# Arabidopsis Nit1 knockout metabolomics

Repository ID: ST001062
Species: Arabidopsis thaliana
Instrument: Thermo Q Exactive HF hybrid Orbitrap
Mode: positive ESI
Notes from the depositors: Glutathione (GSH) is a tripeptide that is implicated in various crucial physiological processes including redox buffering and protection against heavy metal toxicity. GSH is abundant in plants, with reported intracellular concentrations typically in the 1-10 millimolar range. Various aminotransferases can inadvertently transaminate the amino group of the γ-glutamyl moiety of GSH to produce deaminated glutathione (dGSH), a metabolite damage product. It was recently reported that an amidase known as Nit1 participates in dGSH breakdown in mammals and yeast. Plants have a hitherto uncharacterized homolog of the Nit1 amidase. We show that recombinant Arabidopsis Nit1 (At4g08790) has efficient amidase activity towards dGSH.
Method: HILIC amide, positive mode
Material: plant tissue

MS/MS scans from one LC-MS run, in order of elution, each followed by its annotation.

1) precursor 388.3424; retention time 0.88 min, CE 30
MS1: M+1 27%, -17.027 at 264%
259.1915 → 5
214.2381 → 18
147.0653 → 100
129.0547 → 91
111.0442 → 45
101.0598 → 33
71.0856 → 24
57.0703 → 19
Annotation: The ion is C22H46NO4+. Likely class: Fatty Acyls. (p = 1.00).
Assigned peaks: 259.1915 C14H27O4+ | 147.0653 C6H11O4+ | 129.0547 C6H9O3+ | 111.0442 C6H7O2+ | 101.0598 C5H9O2+ | 71.0856 C5H11+ | 57.0703 C4H9+

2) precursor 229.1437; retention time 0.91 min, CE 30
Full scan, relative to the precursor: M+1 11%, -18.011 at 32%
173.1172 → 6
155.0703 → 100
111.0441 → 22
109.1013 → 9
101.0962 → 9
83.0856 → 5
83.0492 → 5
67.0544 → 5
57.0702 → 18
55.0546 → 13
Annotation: The ion is C12H21O4+. (p = 0.99).
Assigned peaks: 173.1172 C9H17O3+ | 155.0703 C8H11O3+ | 111.0441 C6H7O2+ | 109.1013 C8H13+ | 101.0962 C6H13O+ | 83.0856 C6H11+ | 83.0492 C5H7O+ | 67.0544 C5H7+ | 57.0702 C4H9+ | 55.0546 C4H7+

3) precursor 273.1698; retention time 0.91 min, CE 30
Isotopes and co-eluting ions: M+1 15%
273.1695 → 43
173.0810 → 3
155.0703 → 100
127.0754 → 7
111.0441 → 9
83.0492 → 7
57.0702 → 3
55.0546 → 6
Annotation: Tentative composition C14H25O5+. (p = 0.68).
Candidates for C14H26O6 [M+H-H2O]+, with the chance of each: 0.13 6-O-(2-butoxyethyl) 1-O-(2-hydroxyethyl) hexanedioate, CCCCOCCOC(=O)CCCCC(=O)OCCO | 0.87 other
Assigned peaks: 273.1695 C14H25O5+ (precursor) | 155.0703 C8H11O3+ | 127.0754 C7H11O2+ | 111.0441 C6H7O2+ | 83.0492 C5H7O+ | 55.0546 C4H7+

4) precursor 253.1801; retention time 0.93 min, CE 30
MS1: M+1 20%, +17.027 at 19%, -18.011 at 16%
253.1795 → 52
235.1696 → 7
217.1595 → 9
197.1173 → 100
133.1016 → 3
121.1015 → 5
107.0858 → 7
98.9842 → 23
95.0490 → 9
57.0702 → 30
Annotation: The ion is C15H25O3+. (p = 0.99).
Assigned peaks: 253.1795 C15H25O3+ (precursor) | 235.1696 C15H23O2+ | 217.1595 C15H21O+ | 197.1173 C11H17O3+ | 121.1015 C9H13+ | 107.0858 C8H11+ | 95.0490 C6H7O+ | 57.0702 C4H9+

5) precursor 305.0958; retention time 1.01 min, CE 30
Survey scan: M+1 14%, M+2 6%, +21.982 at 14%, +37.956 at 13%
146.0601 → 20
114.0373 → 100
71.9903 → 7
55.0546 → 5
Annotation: Ion C15H17N2O3S+, likely [M+H]+ of C15H16N2O3S; structure open. (p = 0.95).
Candidates for C15H16N2O3S [M+H]+, with the chance of each: 0.15 O=C(Cc1c[nH]c2ccc(O)cc12)OCCCCN=C=S (in silico) | 0.85 other
Assigned peaks: 146.0601 C9H8NO+ | 114.0373 C5H8NS+ | 71.9903 C2H2NS+ | 55.0546 C4H7+

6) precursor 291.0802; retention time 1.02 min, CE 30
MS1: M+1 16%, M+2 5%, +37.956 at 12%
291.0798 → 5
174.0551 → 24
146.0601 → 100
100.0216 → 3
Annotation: Ion C14H15N2O3S+, likely [M+H]+ of C14H14N2O3S; structure open. (p = 0.98).
Assigned peaks: 291.0798 C14H15N2O3S+ (precursor) | 174.0551 C10H8NO2+ | 146.0601 C9H8NO+

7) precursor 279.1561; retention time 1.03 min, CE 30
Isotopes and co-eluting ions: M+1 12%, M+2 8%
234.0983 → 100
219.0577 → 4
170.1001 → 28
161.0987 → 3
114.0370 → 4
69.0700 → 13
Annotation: Formula only (level 4): C12H26N2OS2, [M+H]+.
Assigned peaks: 234.0983 C10H20NOS2+ | 170.1001 C9H16NS+ | 69.0700 C5H9+

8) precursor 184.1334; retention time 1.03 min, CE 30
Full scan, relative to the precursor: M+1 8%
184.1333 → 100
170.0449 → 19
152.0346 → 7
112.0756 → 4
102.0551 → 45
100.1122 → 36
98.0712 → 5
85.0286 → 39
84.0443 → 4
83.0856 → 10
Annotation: The ion is C10H18NO2+. (p = 1.00).
Assigned peaks: 184.1333 C10H18NO2+ (precursor) | 112.0756 C6H10NO+ | 102.0551 C4H8NO2+ | 100.1122 C6H14N+ | 85.0286 C4H5O2+ | 84.0443 C4H6NO+ | 83.0856 C6H11+

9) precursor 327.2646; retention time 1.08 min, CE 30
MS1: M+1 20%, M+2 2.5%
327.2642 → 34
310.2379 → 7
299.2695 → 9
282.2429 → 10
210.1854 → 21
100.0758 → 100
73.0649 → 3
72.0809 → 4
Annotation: The ion is C18H35N2O3+. (p = 0.94).
Assigned peaks: 327.2642 C18H35N2O3+ (precursor) | 310.2379 C18H32NO3+ | 299.2695 C17H35N2O2+ | 282.2429 C17H32NO2+ | 210.1854 C13H24NO+ | 100.0758 C5H10NO+

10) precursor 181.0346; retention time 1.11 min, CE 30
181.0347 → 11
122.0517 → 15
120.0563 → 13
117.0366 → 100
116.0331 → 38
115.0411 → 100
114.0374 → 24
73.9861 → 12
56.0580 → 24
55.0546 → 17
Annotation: Unknown.

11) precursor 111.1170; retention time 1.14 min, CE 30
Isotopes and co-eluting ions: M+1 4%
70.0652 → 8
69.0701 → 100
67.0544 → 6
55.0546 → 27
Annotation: The ion is C8H15+. (p = 1.00).
Assigned peaks: 69.0701 C5H9+ | 67.0544 C5H7+ | 55.0546 C4H7+

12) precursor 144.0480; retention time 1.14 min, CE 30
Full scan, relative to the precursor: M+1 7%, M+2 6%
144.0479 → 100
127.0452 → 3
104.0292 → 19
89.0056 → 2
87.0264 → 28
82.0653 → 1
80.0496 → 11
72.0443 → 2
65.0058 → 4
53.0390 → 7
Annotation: The ion is C6H10NOS+. (p = 0.99).
Assigned peaks: 144.0479 C6H10NOS+ (precursor) | 89.0056 C3H5OS+ | 87.0264 C4H7S+ | 82.0653 C5H8N+ | 80.0496 C5H6N+ | 72.0443 C3H6NO+ | 65.0058 CH5OS+ | 53.0390 C4H5+

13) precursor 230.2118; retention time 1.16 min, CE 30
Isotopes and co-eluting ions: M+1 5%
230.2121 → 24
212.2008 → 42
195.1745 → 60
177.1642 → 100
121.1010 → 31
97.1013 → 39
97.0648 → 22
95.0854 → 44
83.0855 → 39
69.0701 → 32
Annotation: The ion is C13H28NO2+. (p = 0.99).
Assigned peaks: 230.2121 C13H28NO2+ (precursor) | 212.2008 C13H26NO+ | 195.1745 C13H23O+ | 177.1642 C13H21+ | 121.1010 C9H13+ | 97.1013 C7H13+ | 97.0648 C6H9O+ | 95.0854 C7H11+ | 83.0855 C6H11+ | 69.0701 C5H9+

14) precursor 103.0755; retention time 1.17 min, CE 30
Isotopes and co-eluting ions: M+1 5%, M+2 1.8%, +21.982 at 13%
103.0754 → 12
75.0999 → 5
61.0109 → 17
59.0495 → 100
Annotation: The ion is C5H11O2+. (p = 1.00).
Candidates, with the chance of each: 0.17 2,4-Dimethyl-1,3-dioxolane, CC1COC(C)O1 as [M+H]+ | 0.04 2,2-dimethyl-1,3-dioxolane, CC1(C)OCCO1 as [M+H]+ | 0.03 2-(2-Methoxyethoxy)ethanol, COCCOCCO as [M+H-H2O]+ | 0.76 other
Assigned peaks: 103.0754 C5H11O2+ (precursor) | 59.0495 C3H7O+

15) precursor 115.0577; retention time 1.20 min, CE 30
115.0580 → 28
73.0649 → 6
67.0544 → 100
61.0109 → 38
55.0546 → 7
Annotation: The ion is C6H11S+. May be an in-source fragment. (p = 0.99).
Assigned peaks: 115.0580 C6H11S+ (precursor) | 67.0544 C5H7+ | 61.0109 C2H5S+ | 55.0546 C4H7+

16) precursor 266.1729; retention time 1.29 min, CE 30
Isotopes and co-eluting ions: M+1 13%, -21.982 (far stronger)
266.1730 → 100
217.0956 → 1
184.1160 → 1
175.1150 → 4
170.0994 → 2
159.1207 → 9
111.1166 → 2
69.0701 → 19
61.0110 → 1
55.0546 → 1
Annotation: The ion is C13H25NNaO3+. Another ion of the same compound would help confirm this. (p = 0.98).
Assigned peaks: 266.1730 C13H25NNaO3+ (precursor) | 111.1166 C8H15+ | 69.0701 C5H9+ | 55.0546 C4H7+

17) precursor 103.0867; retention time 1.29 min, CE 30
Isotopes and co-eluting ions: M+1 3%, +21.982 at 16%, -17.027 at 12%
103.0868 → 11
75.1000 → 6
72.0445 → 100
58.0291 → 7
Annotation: Ion C4H11N2O+, likely [M+H]+ of C4H10N2O; structure open. (p = 0.99).
Candidates for C4H10N2O [M+H]+, with the chance of each: 0.22 Trimethylurea, CNC(=O)N(C)C | 0.78 other
Assigned peaks: 103.0868 C4H11N2O+ (precursor) | 72.0445 C3H6NO+ | 58.0291 C2H4NO+

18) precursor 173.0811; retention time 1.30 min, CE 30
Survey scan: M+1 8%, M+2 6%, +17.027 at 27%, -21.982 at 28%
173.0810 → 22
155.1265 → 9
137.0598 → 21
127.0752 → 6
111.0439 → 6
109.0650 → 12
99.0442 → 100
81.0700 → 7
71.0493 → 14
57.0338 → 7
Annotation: The ion is C8H13O4+. (p = 1.00).
Assigned peaks: 173.0810 C8H13O4+ (precursor) | 137.0598 C8H9O2+ | 127.0752 C7H11O2+ | 111.0439 C6H7O2+ | 109.0650 C7H9O+ | 99.0442 C5H7O2+ | 81.0700 C6H9+ | 71.0493 C4H7O+ | 57.0338 C3H5O+

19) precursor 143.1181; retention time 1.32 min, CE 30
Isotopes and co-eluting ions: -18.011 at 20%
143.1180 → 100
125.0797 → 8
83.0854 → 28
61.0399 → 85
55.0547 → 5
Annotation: Ion C7H15N2O+, likely [M+H]+ of C7H14N2O; structure open. (p = 0.94).
Candidates for C7H14N2O [M+H]+, with the chance of each: 0.38 cyclohexylurea, NC(=O)NC1CCCCC1 | 0.62 other
Assigned peaks: 143.1180 C7H15N2O+ (precursor) | 83.0854 C6H11+ | 55.0547 C4H7+

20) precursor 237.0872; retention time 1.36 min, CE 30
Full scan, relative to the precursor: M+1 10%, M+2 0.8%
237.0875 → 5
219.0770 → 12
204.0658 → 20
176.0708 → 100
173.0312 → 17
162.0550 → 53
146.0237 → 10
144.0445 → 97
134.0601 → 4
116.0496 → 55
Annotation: Ion C11H13N2O4+, likely [M+H]+ of C11H12N2O4; structure open. (p = 0.98).
Candidates for C11H12N2O4 [M+H]+, with the chance of each: 0.18 2-[(3S)-2,3-dihydroxy-4-methoxyindol-3-yl]acetamide, COc1cccc2c1C(O)(CC(N)=O)C(O)=N2 | 0.06 CON1C(=O)C(O)(CC(N)=O)c2ccccc21 (in silico) | 0.76 other
Assigned peaks: 237.0875 C11H13N2O4+ (precursor) | 219.0770 C11H11N2O3+ | 176.0708 C10H10NO2+ | 162.0550 C9H8NO2+ | 144.0445 C9H6NO+ | 116.0496 C8H6N+

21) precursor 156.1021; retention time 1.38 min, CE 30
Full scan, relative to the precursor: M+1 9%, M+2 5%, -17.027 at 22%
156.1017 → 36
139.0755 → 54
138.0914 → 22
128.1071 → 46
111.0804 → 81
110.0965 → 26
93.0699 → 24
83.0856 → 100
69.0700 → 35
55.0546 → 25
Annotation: The ion is C8H14NO2+. (p = 1.00).
Assigned peaks: 156.1017 C8H14NO2+ (precursor) | 139.0755 C8H11O2+ | 138.0914 C8H12NO+ | 128.1071 C7H14NO+ | 111.0804 C7H11O+ | 110.0965 C7H12N+ | 93.0699 C7H9+ | 83.0856 C6H11+ | 69.0700 C5H9+ | 55.0546 C4H7+

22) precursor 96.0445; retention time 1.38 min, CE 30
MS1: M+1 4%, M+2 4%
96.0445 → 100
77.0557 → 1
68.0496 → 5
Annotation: The ion is C5H6NO+. May be an in-source fragment. (p = 0.94).
Assigned peaks: 96.0445 C5H6NO+ (precursor) | 68.0496 C4H6N+

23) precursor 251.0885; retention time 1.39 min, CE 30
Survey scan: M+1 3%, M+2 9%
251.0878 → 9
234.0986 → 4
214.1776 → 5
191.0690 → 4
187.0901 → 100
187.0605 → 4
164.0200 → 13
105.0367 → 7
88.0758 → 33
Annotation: The ion is C9H19N2O2S2+. Another ion of the same compound would help confirm this. (p = 0.95).
Assigned peaks: 251.0878 C9H19N2O2S2+ (precursor) | 187.0901 C8H15N2OS+ | 164.0200 C5H10NOS2+ | 105.0367 C4H9OS+ | 88.0758 C4H10NO+

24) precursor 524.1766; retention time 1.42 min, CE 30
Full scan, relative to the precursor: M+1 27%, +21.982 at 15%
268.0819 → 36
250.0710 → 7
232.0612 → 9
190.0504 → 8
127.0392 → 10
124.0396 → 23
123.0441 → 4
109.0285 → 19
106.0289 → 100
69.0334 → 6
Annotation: The ion is C24H30NO12+. (p = 0.99).
Assigned peaks: 268.0819 C12H14NO6+ | 250.0710 C12H12NO5+ | 232.0612 C12H10NO4+ | 190.0504 C10H8NO3+ | 127.0392 C6H7O3+ | 124.0396 C6H6NO2+ | 123.0441 C7H7O2+ | 109.0285 C6H5O2+ | 106.0289 C6H4NO+ | 69.0334 C4H5O+

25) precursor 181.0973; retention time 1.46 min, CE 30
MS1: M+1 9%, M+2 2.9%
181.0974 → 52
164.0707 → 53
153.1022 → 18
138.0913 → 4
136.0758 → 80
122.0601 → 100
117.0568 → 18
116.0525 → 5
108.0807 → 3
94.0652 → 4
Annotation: The ion is C9H13N2O2+. (p = 0.99).
Assigned peaks: 181.0974 C9H13N2O2+ (precursor) | 164.0707 C9H10NO2+ | 153.1022 C8H13N2O+ | 138.0913 C8H12NO+ | 136.0758 C8H10NO+ | 122.0601 C7H8NO+ | 117.0568 C8H7N+• | 94.0652 C6H8N+

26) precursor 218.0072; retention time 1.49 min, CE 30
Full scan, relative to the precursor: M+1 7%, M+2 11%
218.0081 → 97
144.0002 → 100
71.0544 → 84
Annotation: Ion C6H13KNOS2+, likely [M+K]+ of C6H13NOS2; structure open. Another ion of the same compound would help confirm this. (p = 0.92)

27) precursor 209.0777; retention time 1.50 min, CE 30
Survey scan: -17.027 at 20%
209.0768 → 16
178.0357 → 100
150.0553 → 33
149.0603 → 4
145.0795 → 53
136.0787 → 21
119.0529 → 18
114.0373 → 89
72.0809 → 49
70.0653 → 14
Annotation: Ion C7H17N2OS2+, likely [M+H]+ of C7H16N2OS2; structure open. Likely class: Thioureas. (p = 0.93).
Assigned peaks: 209.0768 C7H17N2OS2+ (precursor) | 178.0357 C6H12NOS2+ | 145.0795 C6H13N2S+ | 136.0787 C5H14NOS+ | 119.0529 C5H11OS+ | 114.0373 C5H8NS+ | 72.0809 C4H10N+ | 70.0653 C4H8N+

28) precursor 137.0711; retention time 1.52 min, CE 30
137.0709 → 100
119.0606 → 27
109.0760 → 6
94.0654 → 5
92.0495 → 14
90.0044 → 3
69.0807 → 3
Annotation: The ion is C7H9N2O+. (p = 1.00).
Assigned peaks: 137.0709 C7H9N2O+ (precursor) | 119.0606 C7H7N2+ | 109.0760 C6H9N2+ | 94.0654 C6H8N+ | 92.0495 C6H6N+

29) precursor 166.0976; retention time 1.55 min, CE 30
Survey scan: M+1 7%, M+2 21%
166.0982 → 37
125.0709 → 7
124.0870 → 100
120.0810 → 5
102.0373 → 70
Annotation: Ion C8H12N3O+, likely [M+H]+ of C8H11N3O; structure open. (p = 0.94).
Assigned peaks: 166.0982 C8H12N3O+ (precursor) | 125.0709 C6H9N2O+ | 124.0870 C6H10N3+

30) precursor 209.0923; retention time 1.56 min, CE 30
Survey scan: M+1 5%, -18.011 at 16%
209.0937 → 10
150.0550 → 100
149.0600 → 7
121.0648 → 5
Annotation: Tentative composition C10H13N2O3+. (p = 0.65).
Assigned peaks: 209.0937 C10H13N2O3+ (precursor) | 150.0550 C8H8NO2+ | 149.0600 C9H9O2+ | 121.0648 C8H9O+

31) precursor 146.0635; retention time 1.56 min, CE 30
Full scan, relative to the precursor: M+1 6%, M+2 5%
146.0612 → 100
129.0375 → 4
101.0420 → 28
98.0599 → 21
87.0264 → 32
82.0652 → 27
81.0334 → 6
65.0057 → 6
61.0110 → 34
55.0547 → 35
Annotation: No annotation.

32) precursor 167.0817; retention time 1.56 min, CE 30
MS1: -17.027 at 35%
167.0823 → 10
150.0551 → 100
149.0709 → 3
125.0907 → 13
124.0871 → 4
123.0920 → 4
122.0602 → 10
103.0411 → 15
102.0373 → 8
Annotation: Ion C8H11N2O2+, likely [M+H]+ of C8H10N2O2; structure open. (p = 0.94).
Assigned peaks: 167.0823 C8H11N2O2+ (precursor) | 150.0551 C8H8NO2+ | 123.0920 C7H11N2+ | 122.0602 C7H8NO+ | 103.0411 C7H5N+•

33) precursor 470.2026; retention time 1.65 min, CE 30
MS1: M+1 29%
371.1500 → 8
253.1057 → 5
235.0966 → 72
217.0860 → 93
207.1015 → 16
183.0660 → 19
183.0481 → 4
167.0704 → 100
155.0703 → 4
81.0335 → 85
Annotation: Ion C22H32NO10+, likely [M+NH4]+ of C22H28O10; structure open. (p = 0.97).
Assigned peaks: 371.1500 C21H23O6+ | 235.0966 C13H15O4+ | 217.0860 C13H13O3+ | 207.1015 C12H15O3+ | 183.0660 C9H11O4+ | 167.0704 C9H11O3+ | 81.0335 C5H5O+

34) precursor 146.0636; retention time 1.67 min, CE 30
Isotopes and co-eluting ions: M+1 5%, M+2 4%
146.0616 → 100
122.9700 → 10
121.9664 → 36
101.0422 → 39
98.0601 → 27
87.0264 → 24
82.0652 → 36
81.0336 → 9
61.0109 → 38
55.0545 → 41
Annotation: No annotation.

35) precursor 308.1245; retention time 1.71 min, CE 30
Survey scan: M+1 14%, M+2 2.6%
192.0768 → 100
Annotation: Ion C14H18N3O5+, likely [M+H]+ of C14H17N3O5; structure open. (p = 1.00).
Candidates for C14H17N3O5 [M+H]+, with the chance of each: 0.46 CC(=O)Cc1cnc2ccn(C3CC(O)C(CO)O3)c(=O)n12 | 0.05 CC(=O)Cc1cn2c(=O)n(C3CC(O)C(CO)O3)ccc2n1 (in silico) | 0.49 other
Assigned peaks: 192.0768 C9H10N3O2+

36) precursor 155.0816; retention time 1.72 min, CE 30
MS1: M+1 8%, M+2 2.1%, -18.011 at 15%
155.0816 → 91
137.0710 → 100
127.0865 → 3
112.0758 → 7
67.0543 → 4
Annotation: Ion C7H11N2O2+, likely [M+H]+ of C7H10N2O2; structure open. (p = 0.88).
Assigned peaks: 155.0816 C7H11N2O2+ (precursor) | 137.0710 C7H9N2O+ | 112.0758 C6H10NO+ | 67.0543 C5H7+

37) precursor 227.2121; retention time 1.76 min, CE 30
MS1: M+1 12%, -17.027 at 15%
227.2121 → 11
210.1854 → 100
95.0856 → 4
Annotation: The ion is C13H27N2O+. (p = 0.98).
Assigned peaks: 227.2121 C13H27N2O+ (precursor) | 210.1854 C13H24NO+

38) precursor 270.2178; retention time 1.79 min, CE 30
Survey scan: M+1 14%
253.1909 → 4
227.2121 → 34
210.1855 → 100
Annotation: Ion C14H28N3O2+, likely [M+H]+ of C14H27N3O2; structure open. (p = 0.89).
Assigned peaks: 227.2121 C13H27N2O+ | 210.1855 C13H24NO+
